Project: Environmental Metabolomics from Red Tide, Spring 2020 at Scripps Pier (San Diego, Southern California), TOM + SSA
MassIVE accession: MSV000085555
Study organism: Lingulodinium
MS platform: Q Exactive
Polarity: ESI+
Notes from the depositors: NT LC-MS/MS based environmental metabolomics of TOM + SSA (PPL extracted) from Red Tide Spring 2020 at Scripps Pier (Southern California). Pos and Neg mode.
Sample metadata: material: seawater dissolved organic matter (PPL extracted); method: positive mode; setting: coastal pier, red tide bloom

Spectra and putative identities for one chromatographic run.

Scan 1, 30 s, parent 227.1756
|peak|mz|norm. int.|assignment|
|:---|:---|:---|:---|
|1|79.0548|3.6|C6H7+|
|2|80.9484|2.1||
|3|86.0970|8.1|C5H12N+|
|4|90.9772|9.7||
|5|95.0496|2.2|C6H7O+|
|6|95.0859|2.8|C7H11+|
|7|96.0812|18.6|C6H10N+|
|8|100.1124|3.0|C6H14N+|
|9|113.1078|3.7|C6H13N2+|
|10|114.0916|15.4|C6H12NO+|
|11|121.1014|4.2|C9H13+|
|12|123.0805|2.7|C8H11O+|
|13|125.0711|3.0|C6H9N2O+|
|14|182.1538|2.3|C11H20NO+ (CH3NO lost)|
|15|191.1066|2.3||
|16|195.0761|5.3||
|17|209.1651|21.5|C12H21N2O+ (H2O lost)|
|18|227.1754|100.0|C12H23N2O2+ (precursor)|
ID: Ion formula probably C12H23N2O2+.

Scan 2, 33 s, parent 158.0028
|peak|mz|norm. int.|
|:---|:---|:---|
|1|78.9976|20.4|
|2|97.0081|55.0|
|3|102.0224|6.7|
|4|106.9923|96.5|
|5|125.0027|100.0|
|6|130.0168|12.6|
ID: Unknown.

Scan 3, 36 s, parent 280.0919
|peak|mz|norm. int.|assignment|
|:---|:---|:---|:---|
|1|86.0970|12.2|C5H12N+|
|2|104.1074|65.0|C5H14NO+ choline|
|3|221.0185|100.0|C5H11NaO6P+ (piece *CCOP(=O)([O-])OCC(O)CO)|
|4|280.0920|42.2|C8H20NNaO6P+ (precursor)|
ID: [M+Na]+ of C8H20NO6P: Glycero-3-phosphocholine, C[N+](C)(C)CCOP(=O)([O-])OCC(O)CO. Likely class: Glycerophospholipids.
Ranked candidates for C8H20NO6P [M+Na]+: Glycero-3-phosphocholine, C[N+](C)(C)CCOP(=O)([O-])OCC(O)CO (0.98) | none of these (0.02)

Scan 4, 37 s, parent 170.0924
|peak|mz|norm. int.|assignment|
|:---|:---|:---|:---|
|1|83.0611|4.5|C4H7N2+ (C3H5NO2 lost)|
|2|99.0444|4.1|C5H7O2+ (C2H5N3 lost)|
|3|101.0257|10.6||
|4|104.1074|6.5||
|5|106.0046|4.0||
|6|110.0717|100.0|C5H8N3+ (C2H4O2 lost)|
|7|128.0195|10.5||
|8|129.0205|51.0||
|9|147.0333|8.9||
|10|150.0499|5.4||
|11|156.9749|6.6||
|12|170.0912|20.7|C7H12N3O2+ (precursor)|
ID: Likely formula C7H11N3O2 ([M+H]+, ion C7H12N3O2+).

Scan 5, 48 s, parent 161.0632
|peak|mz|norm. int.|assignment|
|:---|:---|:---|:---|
|1|84.0450|5.3||
|2|84.0813|9.1||
|3|99.0445|100.0|C5H7O2+ (C2H6S lost)|
|4|119.9879|15.9||
|5|123.0862|4.5||
|6|137.9982|6.8||
|7|144.0655|5.2||
|8|161.0630|92.1|C7H13O2S+ (precursor)|
ID: Composition C7H13O2S+; not identified further. This ion alone may not settle the call.

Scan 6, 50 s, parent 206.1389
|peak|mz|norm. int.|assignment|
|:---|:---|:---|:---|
|1|75.0447|15.4|C3H7O2+|
|2|84.0813|1.9|C5H10N+|
|3|86.0969|1.6|C5H12N+|
|4|87.0446|5.5|C4H7O2+|
|5|88.0762|1.0|C4H10NO+|
|6|89.0238|2.5|C3H5O3+|
|7|98.0605|1.9|C5H8NO+|
|8|103.0393|1.1|C4H7O3+|
|9|104.1074|2.0|C5H14NO+|
|10|110.0716|1.2||
|11|112.0761|0.6|C6H10NO+ (C3H10O3 lost)|
|12|116.0708|0.9|C5H10NO2+ (C4H10O2 lost)|
|13|142.0863|0.9|C7H12NO2+ (C2H8O2 lost)|
|14|147.0652|10.8|C6H11O4+ (C3H9N lost)|
|15|156.0655|0.7||
|16|174.1124|2.9|C8H16NO3+ (CH4O lost)|
|17|206.1384|100.0|C9H20NO4+ (precursor)|
ID: Composition C9H20NO4+; not identified further.

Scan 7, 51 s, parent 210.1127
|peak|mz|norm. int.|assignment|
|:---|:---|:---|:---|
|1|84.0814|3.5|C5H10N+|
|2|86.0970|2.3|C5H12N+|
|3|120.0810|1.7||
|4|121.0889|17.0|C8H11N+•|
|5|136.0758|31.2|C8H10NO+ (C3H6O2 lost)|
|6|150.0914|14.7|C9H12NO+ (C2H4O2 lost)|
|7|192.1019|4.1|C11H14NO2+ (H2O lost)|
|8|210.1126|100.0|C11H16NO3+ (precursor)|
ID: Composition C11H16NO3+; not identified further.

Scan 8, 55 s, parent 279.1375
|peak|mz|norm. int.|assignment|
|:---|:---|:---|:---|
|1|75.0269|11.4|C3H7S+|
|2|84.0450|4.9|C4H6NO+|
|3|84.0813|15.2|C5H10N+|
|4|86.0969|54.9|C5H12N+|
|5|129.1023|9.0|C6H13N2O+|
|6|130.0500|20.2|C5H8NO3+|
|7|149.0267|8.0|C5H9O3S+|
|8|163.0614|8.7||
|9|166.0532|100.0|C5H12NO3S+|
|10|180.1018|9.4|C10H14NO2+ (CH9NO2S lost)|
|11|215.1390|29.3|C10H19N2O3+ (CH4OS lost)|
|12|279.1371|33.4|C11H23N2O4S+ (precursor)|
ID: Likely formula C11H22N2O4S ([M+H]+, ion C11H23N2O4S+). Likely class: Carboxylic acids and derivatives.
Ranked candidates for C11H22N2O4S [M+H]+: Ile-Met(O), CCC(C)C(N)C(=O)NC(CC[S+](C)[O-])C(=O)O (0.39) | CC(C)CC(N)C(=O)NC(CCS(C)=O)C(=O)O (0.18) | none of these (0.43)

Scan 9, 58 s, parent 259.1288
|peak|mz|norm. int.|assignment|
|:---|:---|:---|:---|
|1|84.0449|2.4|C4H6NO+|
|2|84.0813|10.2|C5H10N+|
|3|86.0969|10.3|C5H12N+|
|4|102.0553|1.8|C4H8NO2+|
|5|110.0716|1.7||
|6|113.0349|1.5|C4H5N2O2+|
|7|127.0503|1.7|C5H7N2O2+|
|8|129.1023|6.5|C6H13N2O+|
|9|130.0863|2.0|C6H12NO2+|
|10|151.0866|1.5|C8H11N2O+|
|11|184.0842|12.9|C8H12N2O3+•|
|12|185.0918|3.5|C8H13N2O3+ (C3H6O2 lost)|
|13|212.0790|3.2|C9H12N2O4+•|
|14|213.0868|7.8|C9H13N2O4+ (C2H6O lost)|
|15|223.1076|5.0|C11H15N2O3+ (2 H2O lost)|
|16|241.1174|2.0||
|17|244.1052|24.2|C10H16N2O5+•|
|18|259.1288|100.0|C11H19N2O5+ (precursor)|
ID: Likely formula C11H18N2O5 ([M+H]+, ion C11H19N2O5+). Likely class: Carboxylic acids and derivatives.

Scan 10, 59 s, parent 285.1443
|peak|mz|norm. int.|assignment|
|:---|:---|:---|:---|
|1|84.0449|1.9||
|2|84.0813|6.3||
|3|86.0970|7.1||
|4|110.0716|5.8||
|5|129.1023|3.0||
|6|195.1125|2.3|C10H15N2O2+ (C3H6O3 lost)|
|7|197.0920|35.1|C9H13N2O3+ (C4H8O2 lost)|
|8|226.1312|15.7|C11H18N2O3+•|
|9|239.1023|2.0|C11H15N2O4+ (C2H6O lost)|
|10|241.0817|21.2|C10H13N2O5+ (C3H8 lost)|
|11|270.1208|17.3|C12H18N2O5+•|
|12|285.1443|100.0|C13H21N2O5+ (precursor)|
ID: C13H20N2O5, [M+H]+: Palythene or an isomer (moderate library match). CC=CNC1=C(OC)C(=NCC(=O)O)CC(O)(CO)C1 The spectrum does not separate it from CCC=NC1=C(OC)C(=NCC(=O)O)CC(O)(CO)C1.

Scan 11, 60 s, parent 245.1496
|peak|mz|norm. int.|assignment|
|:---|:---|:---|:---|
|1|84.0813|6.4|C5H10N+|
|2|86.0606|10.0|C4H8NO+|
|3|86.0969|8.2|C5H12N+|
|4|129.1024|4.8|C6H13N2O+|
|5|146.0812|100.0|C6H12NO3+ (C5H9NO lost)|
|6|245.1481|7.4|C11H21N2O4+ (precursor)|
ID: Likely formula C11H20N2O4 ([M+H]+, ion C11H21N2O4+).

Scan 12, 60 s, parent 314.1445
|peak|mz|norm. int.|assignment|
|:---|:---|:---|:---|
|1|84.0813|20.4||
|2|85.0289|34.5|C4H5O2+|
|3|86.0969|16.7||
|4|97.0288|25.9|C5H5O2+|
|5|103.0394|23.5|C4H7O3+|
|6|110.0716|9.5||
|7|115.0392|34.2|C5H7O3+|
|8|127.0391|100.0|C6H7O3+|
|9|129.1023|12.8||
|10|139.0390|28.0|C7H7O3+|
|11|151.0390|20.2|C8H7O3+|
|12|157.0495|11.5|C7H9O4+|
|13|169.0495|21.3|C8H9O4+|
|14|199.0601|22.0|C9H11O5+|
|15|211.0601|14.2|C10H11O5+|
|16|229.0706|94.4|C10H13O6+ (CH11NO3 lost)|
|17|247.0811|19.6|C10H15O7+ (CH9NO2 lost)|
|18|265.0916|59.5|C10H17O8+ (CH7NO lost)|
ID: Composition C11H24NO9+; not identified further. Likely class: Organooxygen compounds.

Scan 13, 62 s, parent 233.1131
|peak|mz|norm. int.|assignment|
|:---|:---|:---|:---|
|1|84.0450|24.0|C4H6NO+|
|2|84.0814|36.5|C5H10N+|
|3|86.0970|22.3|C5H12N+|
|4|90.0555|15.5|C3H8NO2+|
|5|98.0605|24.2|C5H8NO+|
|6|102.0554|100.0|C4H8NO2+|
|7|104.0710|31.4|C4H10NO2+|
|8|116.0709|17.7|C5H10NO2+|
|9|120.0810|38.1||
|10|124.0395|31.4|C6H6NO2+|
|11|134.0812|19.9|C5H12NO3+ (C4H5NO2 lost)|
|12|141.0658|21.2|C6H9N2O2+ (C3H8O3 lost)|
|13|144.0655|23.0|C6H10NO3+ (C3H7NO2 lost)|
|14|162.0761|55.4|C6H12NO4+ (C3H5NO lost)|
|15|173.0921|20.4|C7H13N2O3+ (C2H4O2 lost)|
|16|184.0605|29.4|C8H10NO4+ (CH7NO lost)|
|17|201.0869|18.6|C8H13N2O4+ (CH4O lost)|
|18|215.1027|29.8|C9H15N2O4+ (H2O lost)|
ID: Likely formula C9H16N2O5 ([M+H]+, ion C9H17N2O5+).

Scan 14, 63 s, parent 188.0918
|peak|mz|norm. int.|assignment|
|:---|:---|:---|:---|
|1|82.0658|5.2|C5H8N+|
|2|83.0497|16.1|C5H7O+|
|3|84.0450|100.0|C4H6NO+|
|4|84.0813|11.4|C5H10N+|
|5|85.0289|21.9|C4H5O2+|
|6|86.0606|5.4|C4H8NO+|
|7|86.0969|14.8|C5H12N+|
|8|87.0446|5.0|C4H7O2+|
|9|110.0604|10.7|C6H8NO+ (C2H6O3 lost)|
|10|111.0444|23.1|C6H7O2+ (C2H7NO2 lost)|
|11|120.0810|9.4||
|12|126.0551|19.5|C6H8NO2+ (C2H6O2 lost)|
|13|128.0707|37.9|C6H10NO2+ (C2H4O2 lost)|
|14|129.0547|6.4|C6H9O3+ (C2H5NO lost)|
|15|129.1023|5.3||
|16|146.0812|7.8|C6H12NO3+ (C2H2O lost)|
|17|170.0809|14.0|C8H12NO3+ (H2O lost)|
|18|188.0919|24.7|C8H14NO4+ (precursor)|
ID: Composition C8H14NO4+; not identified further. Likely class: Organooxygen compounds.

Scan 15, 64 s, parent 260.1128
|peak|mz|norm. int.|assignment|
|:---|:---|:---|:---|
|1|84.0450|11.7|C4H6NO+|
|2|84.0813|41.8|C5H10N+|
|3|86.0970|71.1|C5H12N+|
|4|129.1023|36.1||
|5|130.0863|13.4|C6H12NO2+|
|6|143.1179|25.3||
|7|144.0655|14.8|C6H10NO3+|
|8|144.1019|11.7|C7H14NO2+|
|9|147.0763|14.9||
|10|152.0706|25.9|C8H10NO2+|
|11|154.0862|14.8|C8H12NO2+|
|12|161.0920|19.8||
|13|161.1283|11.1||
|14|171.1127|14.2||
|15|182.0811|15.3|C9H12NO3+ (C2H6O3 lost)|
|16|214.1073|39.3|C10H16NO4+ (CH2O2 lost)|
|17|224.0916|14.2|C11H14NO4+ (2 H2O lost)|
|18|260.1127|100.0|C11H18NO6+ (precursor)|
ID: Likely formula C11H17NO6 ([M+H]+, ion C11H18NO6+). Likely class: Carboxylic acids and derivatives.

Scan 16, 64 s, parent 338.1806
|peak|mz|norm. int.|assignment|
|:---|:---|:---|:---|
|1|84.0450|9.6|C4H6NO+|
|2|84.0814|16.6|C5H10N+|
|3|86.0970|12.6|C5H12N+|
|4|88.0763|7.2|C4H10NO+|
|5|98.0605|9.3|C5H8NO+|
|6|102.0554|6.7|C4H8NO2+|
|7|116.0709|5.6|C5H10NO2+|
|8|118.0865|9.1|C5H12NO2+|
|9|120.0810|7.8||
|10|129.1024|10.0||
|11|130.0864|5.0|C6H12NO2+|
|12|136.0758|5.5|C8H10NO+|
|13|142.0863|8.1|C7H12NO2+|
|14|146.0813|12.3|C6H12NO3+|
|15|160.0969|100.0|C7H14NO3+|
|16|173.0922|7.2||
|17|306.1547|15.5|C13H24NO7+ (CH4O lost)|
|18|338.1805|21.7|C14H28NO8+ (precursor)|
ID: Likely formula C14H27NO8 ([M+H]+, ion C14H28NO8+). Likely class: Organooxygen compounds.

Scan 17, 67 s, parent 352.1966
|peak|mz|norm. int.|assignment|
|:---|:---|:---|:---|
|1|84.0450|12.5|C4H6NO+|
|2|84.0814|42.6|C5H10N+|
|3|86.0970|29.7|C5H12N+|
|4|88.0763|21.5|C4H10NO+|
|5|98.0605|12.7|C5H8NO+|
|6|102.0554|10.3|C4H8NO2+|
|7|110.0716|9.2||
|8|116.0709|11.3|C5H10NO2+|
|9|118.0866|11.1|C5H12NO2+|
|10|120.0810|15.8||
|11|129.1024|26.8||
|12|132.1020|10.6|C6H14NO2+|
|13|136.0758|20.6|C8H10NO+|
|14|142.0864|9.8|C7H12NO2+|
|15|160.0968|25.5|C7H14NO3+|
|16|174.1125|100.0|C8H16NO3+|
|17|320.1707|17.0|C14H26NO7+ (CH4O lost)|
|18|352.1973|58.8|C15H30NO8+ (precursor)|
ID: Ion formula probably C15H30NO8+.

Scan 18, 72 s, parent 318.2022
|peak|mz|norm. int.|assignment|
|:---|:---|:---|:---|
|1|84.0450|6.0|C4H6NO+|
|2|84.0813|15.5|C5H10N+|
|3|86.0970|100.0|C5H12N+|
|4|102.0553|5.0|C4H8NO2+|
|5|104.0532|5.1||
|6|110.0716|10.8|C5H8N3+|
|7|116.0709|7.2|C5H10NO2+|
|8|120.0810|6.7||
|9|129.1024|8.6|C6H13N2O+|
|10|130.0863|5.7|C6H12NO2+|
|11|144.0656|7.8|C6H10NO3+|
|12|170.0925|6.3|C7H12N3O2+|
|13|185.1649|71.4|C10H21N2O+|
|14|187.1077|24.0|C8H15N2O3+|
|15|201.1231|9.5|C9H17N2O3+|
|16|213.1597|23.9|C11H21N2O2+|
|17|246.1164|9.5||
|18|300.1923|8.5|C14H26N3O4+ (H2O lost)|
ID: Likely formula C14H27N3O5 ([M+H]+, ion C14H28N3O5+).

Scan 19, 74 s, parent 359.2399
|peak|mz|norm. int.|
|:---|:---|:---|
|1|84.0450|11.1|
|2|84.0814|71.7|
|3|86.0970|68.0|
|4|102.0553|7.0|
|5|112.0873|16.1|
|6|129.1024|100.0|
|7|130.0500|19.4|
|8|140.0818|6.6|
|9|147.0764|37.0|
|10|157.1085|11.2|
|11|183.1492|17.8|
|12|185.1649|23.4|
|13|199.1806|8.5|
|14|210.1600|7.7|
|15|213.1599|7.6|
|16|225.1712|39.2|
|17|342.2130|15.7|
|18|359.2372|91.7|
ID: Unknown.

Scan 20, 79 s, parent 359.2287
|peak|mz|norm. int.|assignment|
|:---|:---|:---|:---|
|1|84.0450|10.6|C4H6NO+|
|2|84.0814|73.2|C5H10N+|
|3|86.0970|65.9|C5H12N+|
|4|102.0554|6.1|C4H8NO2+|
|5|112.0872|10.0|C5H10N3+|
|6|129.1024|100.0|C6H13N2O+|
|7|130.0500|22.9|C5H8NO3+|
|8|130.0863|6.2|C6H12NO2+|
|9|147.0764|47.6|C5H11N2O3+|
|10|157.1084|6.8|C6H13N4O+|
|11|183.1492|12.0|C10H19N2O+|
|12|185.1649|26.6|C10H21N2O+|
|13|199.1806|9.6|C11H23N2O+|
|14|201.1235|7.7|C9H17N2O3+|
|15|210.1601|5.9|C11H20N3O+|
|16|213.1597|8.2|C11H21N2O2+|
|17|225.1713|21.3|C11H21N4O+|
|18|342.2118|8.6||
ID: Likely formula C16H30N4O5 ([M+H]+, ion C16H31N4O5+).

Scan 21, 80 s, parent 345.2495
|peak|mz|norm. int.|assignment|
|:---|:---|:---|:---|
|1|84.0450|5.8|C4H6NO+|
|2|84.0814|59.0|C5H10N+|
|3|86.0970|40.3|C5H12N+|
|4|102.0555|4.4|C4H8NO2+|
|5|110.0717|4.0|C5H8N3+|
|6|116.0709|4.7|C5H10NO2+|
|7|129.1024|100.0|C6H13N2O+|
|8|136.0758|10.8|C8H10NO+|
|9|144.0655|6.3|C6H10NO3+|
|10|157.1335|5.3|C8H17N2O+|
|11|161.0921|8.2|C6H13N2O3+|
|12|171.1490|4.1|C9H19N2O+|
|13|185.1648|9.3|C10H21N2O+|
|14|197.1649|6.1|C11H21N2O+|
|15|217.1545|4.9|C10H21N2O3+|
|16|242.1860|6.7|C12H24N3O2+|
|17|330.1422|7.0||
|18|345.2530|14.8|C16H33N4O4+ (precursor)|
ID: Likely formula C16H32N4O4 ([M+H]+, ion C16H33N4O4+).

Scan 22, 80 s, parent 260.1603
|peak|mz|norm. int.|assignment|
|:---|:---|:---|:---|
|1|83.0609|17.7|C4H7N2+|
|2|84.0450|23.0|C4H6NO+|
|3|84.0813|25.2|C5H10N+|
|4|86.0970|100.0|C5H12N+|
|5|102.0554|8.5|C4H8NO2+|
|6|129.0660|9.1|C5H9N2O2+|
|7|129.1024|25.6|C6H13N2O+|
|8|132.1020|15.5|C6H14NO2+|
|9|143.1179|19.9|C7H15N2O+|
|10|144.1019|8.9|C7H14NO2+|
|11|147.0763|25.4|C5H11N2O3+|
|12|161.1284|7.6|C7H17N2O2+ (C4H5NO2 lost)|
|13|171.1127|11.6|C8H15N2O2+ (C3H7NO2 lost)|
|14|196.1443|10.5|C10H18N3O+ (CH2O2 + H2O lost)|
|15|197.1284|32.7|C10H17N2O2+ (CH5NO2 lost)|
|16|242.1499|52.9|C11H20N3O3+ (H2O lost)|
|17|243.1337|19.6|C11H19N2O4+ (NH3 lost)|
|18|260.1635|19.2|C11H22N3O4+ (precursor)|
ID: Likely formula C11H21N3O4 ([M+H]+, ion C11H22N3O4+).

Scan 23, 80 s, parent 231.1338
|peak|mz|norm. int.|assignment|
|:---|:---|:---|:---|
|1|84.0814|8.1|C5H10N+|
|2|86.0970|100.0|C5H12N+|
|3|129.1024|7.5|C6H13N2O+|
|4|130.0864|83.0|C6H12NO2+|
|5|231.1315|11.2||
ID: Likely formula C10H18N2O4 ([M+H]+, ion C10H19N2O4+). Likely class: Carboxylic acids and derivatives.
Ranked candidates for C10H18N2O4 [M+H]+: N,N'-Diacetyl-lysine, CC(=O)NCCCCC(NC(C)=O)C(=O)O (0.26) | none of these (0.74)

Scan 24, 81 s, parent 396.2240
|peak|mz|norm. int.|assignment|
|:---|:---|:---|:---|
|1|86.0970|5.4|C5H12N+|
|2|124.0871|100.0|C6H10N3+|
|3|152.0818|13.4|C7H10N3O+|
|4|178.1338|29.1|C10H16N3+|
|5|184.1081|19.9|C8H14N3O2+|
|6|206.1288|7.3|C11H16N3O+|
|7|223.1553|73.1||
|8|251.1501|80.2|C12H19N4O2+|
|9|396.2233|9.8|C18H30N5O5+ (precursor)|
ID: Likely formula C18H29N5O5 ([M+H]+, ion C18H30N5O5+).

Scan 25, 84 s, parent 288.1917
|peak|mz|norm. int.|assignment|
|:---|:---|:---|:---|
|1|84.0451|5.2|C4H6NO+|
|2|84.0814|15.5|C5H10N+|
|3|86.0970|100.0|C5H12N+|
|4|110.0716|4.6|C5H8N3+|
|5|129.1024|9.4|C6H13N2O+|
|6|130.0864|14.4|C6H12NO2+|
|7|171.1493|6.4|C9H19N2O+|
|8|175.1077|12.2|C7H15N2O3+|
|9|185.1649|59.6|C10H21N2O+|
|10|187.1078|4.5|C8H15N2O3+|
|11|213.1597|20.4|C11H21N2O2+ (C2H5NO2 lost)|
ID: Likely formula C13H25N3O4 ([M+H]+, ion C13H26N3O4+). Likely class: Polypeptides.

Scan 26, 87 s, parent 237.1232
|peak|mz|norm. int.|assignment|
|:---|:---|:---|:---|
|1|84.0814|5.6|C5H10N+|
|2|86.0970|12.3|C5H12N+|
|3|120.0810|100.0||
|4|129.1024|6.2|C6H13N2O+|
|5|177.0909|5.8|C11H13O2+ (CH4N2O lost)|
ID: Likely formula C12H16N2O3 ([M+H]+, ion C12H17N2O3+). Likely class: Carboxylic acids and derivatives.

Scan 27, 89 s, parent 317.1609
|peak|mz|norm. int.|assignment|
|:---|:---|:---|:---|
|1|83.0610|4.2|C4H7N2+|
|2|84.0450|6.2|C4H6NO+|
|3|84.0814|16.1|C5H10N+|
|4|86.0970|26.7|C5H12N+|
|5|102.0555|4.7|C4H8NO2+|
|6|110.0716|100.0|C5H8N3+|
|7|116.0709|4.6|C5H10NO2+|
|8|120.0810|20.6||
|9|129.1024|14.7|C6H13N2O+|
|10|166.0612|4.3|C7H8N3O2+|
|11|170.0924|98.3|C7H12N3O2+|
|12|212.1186|5.5|C13H14N3+|
|13|257.1393|6.3|C14H17N4O+ (C2H4O2 lost)|
|14|268.1078|4.6|C15H14N3O2+ (CH7NO lost)|
|15|285.1343|9.6|C15H17N4O2+ (CH4O lost)|
|16|299.1487|6.5||
|17|317.1602|25.4|C16H21N4O3+ (precursor)|
ID: Likely formula C16H20N4O3 ([M+H]+, ion C16H21N4O3+). Likely class: Carboxylic acids and derivatives.
Ranked candidates for C16H20N4O3 [M+H]+: COC(=O)C(Cc1ccccc1)NC(=O)C(N)Cc1cnc[nH]1 (in silico) (0.12) | none of these (0.88)

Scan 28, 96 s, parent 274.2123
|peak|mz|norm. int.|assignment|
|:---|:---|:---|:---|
|1|84.0450|5.8|C4H6NO+|
|2|84.0814|100.0|C5H10N+|
|3|86.0970|52.9|C5H12N+|
|4|120.0810|4.1||
|5|129.1024|35.7|C6H13N2O+|
|6|143.1180|5.7|C7H15N2O+|
|7|144.0656|10.7|C6H10NO3+|
|8|144.1019|7.8|C7H14NO2+|
|9|157.1336|19.6|C8H17N2O+|
|10|161.0921|16.2|C6H13N2O3+|
|11|161.1284|7.5|C7H17N2O2+|
|12|175.0796|4.3||
|13|185.1285|9.8|C9H17N2O2+ (C4H11NO lost)|
|14|257.1859|11.5|C13H25N2O3+ (NH3 lost)|
|15|274.2119|24.1|C13H28N3O3+ (precursor)|
ID: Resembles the [M+H]+ spectrum of Lysyl-Isoleucine (CCC(C)C(NC(=O)C(N)CCCCN)C(=O)O, m/z 260.1969); the precursor differs by +CH2. Ion C13H28N3O3+, neutral C13H27N3O3. Probably one more CH2 (methylated form or homolog); the site is not known. The formula is firmer than the structure.

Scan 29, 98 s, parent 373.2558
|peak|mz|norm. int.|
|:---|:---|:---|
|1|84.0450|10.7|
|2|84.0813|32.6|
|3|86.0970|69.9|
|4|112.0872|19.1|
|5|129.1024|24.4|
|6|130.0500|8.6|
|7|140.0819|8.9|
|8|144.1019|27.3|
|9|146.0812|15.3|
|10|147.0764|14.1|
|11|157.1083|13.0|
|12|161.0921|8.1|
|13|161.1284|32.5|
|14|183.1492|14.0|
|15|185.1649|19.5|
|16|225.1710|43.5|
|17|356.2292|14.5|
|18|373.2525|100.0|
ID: No confident match or formula.
